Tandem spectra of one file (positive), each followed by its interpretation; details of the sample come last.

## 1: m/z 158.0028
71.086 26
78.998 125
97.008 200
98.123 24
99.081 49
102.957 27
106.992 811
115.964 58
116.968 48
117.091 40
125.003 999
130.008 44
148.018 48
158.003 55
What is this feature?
Not annotated. Retention 7.9 min.

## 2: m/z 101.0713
55.055 91
59.061 320 C2H7N2+ loss of C2H2O
60.045 999 C2H6NO+ loss of C2H3N
83.061 55 C4H7N2+ loss of H2O
101.071 118 C4H9N2O+ precursor
What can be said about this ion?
Ion formula C4H9N2O+; adduct and structure open. Retention 7.9 min.

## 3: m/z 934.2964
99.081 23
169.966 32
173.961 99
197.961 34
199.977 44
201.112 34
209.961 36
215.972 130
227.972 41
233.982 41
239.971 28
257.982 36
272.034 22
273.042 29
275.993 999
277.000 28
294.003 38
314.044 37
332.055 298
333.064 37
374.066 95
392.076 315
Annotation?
Unassigned. Retention 7.9 min.

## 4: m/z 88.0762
53.039 59 C4H5+ loss of H2O + NH3
60.045 883 C2H6NO+ loss of C2H4
70.066 999 C4H8N+ loss of H2O
71.013 47
71.050 111 C4H7O+ loss of NH3
88.076 760 C4H10NO+ precursor
Annotation?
C4H10NO+; most likely C4H9NO as [M+H]+. No structure assigned. Retention 7.9 min.
Ranked candidates for C4H9NO [M+H]+: N-ethylacetamide, CCNC(C)=O, p=43% | 3-methylazetidin-2-ol, CC1CNC1O, p=6% | 1-methylazetidin-2-ol, CN1CCC1O, p=6% | 2-methylazetidin-2-ol, CC1(O)CCN1, p=4% | not listed, p=41%

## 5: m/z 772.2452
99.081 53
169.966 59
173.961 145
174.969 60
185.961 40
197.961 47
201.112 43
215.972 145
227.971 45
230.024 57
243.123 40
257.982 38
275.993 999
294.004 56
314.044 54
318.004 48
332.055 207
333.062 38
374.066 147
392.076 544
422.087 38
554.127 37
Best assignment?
Unknown. Retention 7.9 min.

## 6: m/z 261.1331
69.034 130 C4H5O+
71.050 10
71.086 999 C5H11+
73.029 10
81.034 123 C5H5O+
85.029 178 C4H5O2+
97.029 128 C5H5O2+
99.044 43 C5H7O2+
99.081 868 C6H11O+
109.029 113 C6H5O2+
117.091 86 C6H13O2+
127.039 206 C6H7O3+
145.050 36
170.996 10
219.188 12
240.076 20
243.123 108 C12H19O5+ loss of H2O
261.133 68 C12H21O6+ precursor
What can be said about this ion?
Ion formula C12H21O6+; adduct and structure open. Retention 7.9 min.

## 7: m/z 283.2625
55.055 39 C4H7+
57.071 38 C4H9+
67.055 71 C5H7+
69.071 82 C5H9+
71.050 46 C4H7O+
71.086 84 C5H11+
81.070 197 C6H9+
83.086 128 C6H11+
85.065 41 C5H9O+
95.086 155 C7H11+
97.102 72 C7H13+
99.081 40 C6H11O+
107.086 34 C8H11+
109.102 102 C8H13+
121.101 42 C9H13+
123.117 67 C9H15+
135.117 89 C10H15+
145.084 45
149.133 59 C11H17+
242.072 124
265.253 36 C18H33O+ loss of H2O
283.263 999 C18H35O2+ precursor
Annotation?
C18H35O2+; most likely C18H34O2 as [M+H]+. No structure assigned. Retention 8.0 min.

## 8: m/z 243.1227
53.039 36 C4H5+
69.034 255 C4H5O+
71.050 30 C4H7O+
71.086 437 C5H11+
81.034 749 C5H5O+
85.029 31 C4H5O2+
97.029 107 C5H5O2+
99.045 85 C5H7O2+
99.081 358 C6H11O+
109.029 655 C6H5O2+
117.091 40 C6H13O2+
127.039 153 C6H7O3+
220.093 9
243.123 999 C12H19O5+ precursor
Identity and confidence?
Ion formula C12H19O5+; adduct and structure open. Retention 8.0 min.

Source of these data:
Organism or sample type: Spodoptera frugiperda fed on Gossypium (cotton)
MS platform: Q Exactive
Preparation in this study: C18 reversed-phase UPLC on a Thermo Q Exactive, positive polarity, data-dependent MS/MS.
Material: larval faeces
Method: C18 reversed phase UPLC, positive mode, Q Exactive
Title: Massive Cotton pos gutcontent faeces
Repository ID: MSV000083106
